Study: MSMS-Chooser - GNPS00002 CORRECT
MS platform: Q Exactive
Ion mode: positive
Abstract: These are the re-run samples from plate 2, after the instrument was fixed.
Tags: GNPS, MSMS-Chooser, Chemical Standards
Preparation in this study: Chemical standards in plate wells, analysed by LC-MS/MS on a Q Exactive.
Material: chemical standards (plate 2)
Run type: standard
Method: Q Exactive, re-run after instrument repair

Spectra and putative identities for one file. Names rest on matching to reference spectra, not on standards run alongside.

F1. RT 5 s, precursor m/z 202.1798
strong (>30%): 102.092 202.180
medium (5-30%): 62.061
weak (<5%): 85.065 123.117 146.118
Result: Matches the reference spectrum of 4-Hydroxy-1-(2-hydroxyethyl)-2,2,6,6-tetramethylpiperidine. Formula C11H23NO2, ion [M+H]+, structure CC1(C)CC(O)CC(C)(C)N1CCO.
Assigned peaks: m/z 202.180 C11H24NO2+ (precursor); m/z 146.118 C7H16NO2+; m/z 123.117 C9H15+; m/z 102.092 C5H12NO+; m/z 85.065 C5H9O+; m/z 62.061 C2H8NO+

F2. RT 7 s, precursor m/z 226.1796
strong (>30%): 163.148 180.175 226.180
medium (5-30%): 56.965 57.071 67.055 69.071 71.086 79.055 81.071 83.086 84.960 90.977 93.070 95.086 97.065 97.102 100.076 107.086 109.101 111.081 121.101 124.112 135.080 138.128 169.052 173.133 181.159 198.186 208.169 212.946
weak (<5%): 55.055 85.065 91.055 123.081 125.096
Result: Ion formula C13H24NO2+; adduct and structure open.
Chance of each structure: 0.09 13-amino-13-oxotridecanoic acid, NC(=O)CCCCCCCCCCCC(=O)O as [M+H-H2O]+ (in silico); 0.03 azacyclotetradecane-2,14-dione, O=C1CCCCCCCCCCCC(=O)N1 as [M+H]+; 0.03 12-(methylamino)-12-oxododecanoic acid, CNC(=O)CCCCCCCCCCC(=O)O as [M+H-H2O]+; 0.85 not listed
Assigned peaks: m/z 226.180 C13H24NO2+ (precursor); m/z 208.169 C13H22NO+; m/z 198.186 C12H24NO+; m/z 181.159 C12H21O+; m/z 180.175 C12H22N+; m/z 173.133 C13H17+; m/z 163.148 C12H19+; m/z 138.128 C9H16N+; m/z 125.096 C8H13O+; m/z 124.112 C8H14N+; m/z 123.081 C8H11O+; m/z 121.101 C9H13+; m/z 111.081 C7H11O+; m/z 109.101 C8H13+; m/z 107.086 C8H11+; m/z 100.076 C5H10NO+; m/z 97.102 C7H13+; m/z 97.065 C6H9O+; m/z 95.086 C7H11+; m/z 93.070 C7H9+; m/z 91.055 C7H7+; m/z 85.065 C5H9O+; m/z 83.086 C6H11+; m/z 81.071 C6H9+; m/z 79.055 C6H7+; m/z 71.086 C5H11+; m/z 69.071 C5H9+; m/z 67.055 C5H7+; m/z 57.071 C4H9+; m/z 55.055 C4H7+

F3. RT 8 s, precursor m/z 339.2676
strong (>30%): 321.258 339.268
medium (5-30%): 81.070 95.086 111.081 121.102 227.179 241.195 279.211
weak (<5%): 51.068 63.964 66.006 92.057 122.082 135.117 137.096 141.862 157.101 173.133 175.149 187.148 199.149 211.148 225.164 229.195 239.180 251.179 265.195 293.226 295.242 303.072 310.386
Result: Ion formula C24H35O+; adduct and structure open.
Chance of each structure for C24H36O2 [M+H-H2O]+: 0.08 CC12CCC(O)CC1=CC(O)C1C2CCC2(C)C(C3=CCCC3)CCC12; 0.92 not listed
Assigned peaks: m/z 339.268 C24H35O+ (precursor); m/z 321.258 C24H33+; m/z 295.242 C22H31+; m/z 251.179 C19H23+; m/z 241.195 C18H25+; m/z 239.180 C18H23+; m/z 227.179 C17H23+; m/z 225.164 C17H21+; m/z 211.148 C16H19+; m/z 199.149 C15H19+; m/z 187.148 C14H19+; m/z 175.149 C13H19+; m/z 173.133 C13H17+; m/z 157.101 C12H13+; m/z 137.096 C9H13O+; m/z 135.117 C10H15+; m/z 121.102 C9H13+; m/z 111.081 C7H11O+; m/z 95.086 C7H11+; m/z 81.070 C6H9+

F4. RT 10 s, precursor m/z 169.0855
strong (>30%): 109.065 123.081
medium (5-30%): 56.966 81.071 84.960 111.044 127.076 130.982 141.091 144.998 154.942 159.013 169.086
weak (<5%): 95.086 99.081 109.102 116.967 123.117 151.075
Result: Ion C9H13O3+, likely [M+H]+ of C9H12O3; structure open.
Chance of each structure for C9H12O3 [M+H]+: 0.18 3-methyl-2-(3-oxobutyl)-2H-furan-5-one, CC(=O)CCC1OC(=O)C=C1C; 0.14 3,5-dimethyl-5-(2-oxopropyl)furan-2-one, CC(=O)CC1(C)C=C(C)C(=O)O1; 0.07 CC(=O)CCC1=C(C)COC1=O (in silico); 0.03 CC(=O)CC1OC(=O)C(C)=C1C (in silico); 0.58 not listed
Assigned peaks: m/z 169.086 C9H13O3+ (precursor); m/z 151.075 C9H11O2+; m/z 141.091 C8H13O2+; m/z 127.076 C7H11O2+; m/z 123.081 C8H11O+; m/z 111.044 C6H7O2+; m/z 109.065 C7H9O+; m/z 95.086 C7H11+; m/z 81.071 C6H9+
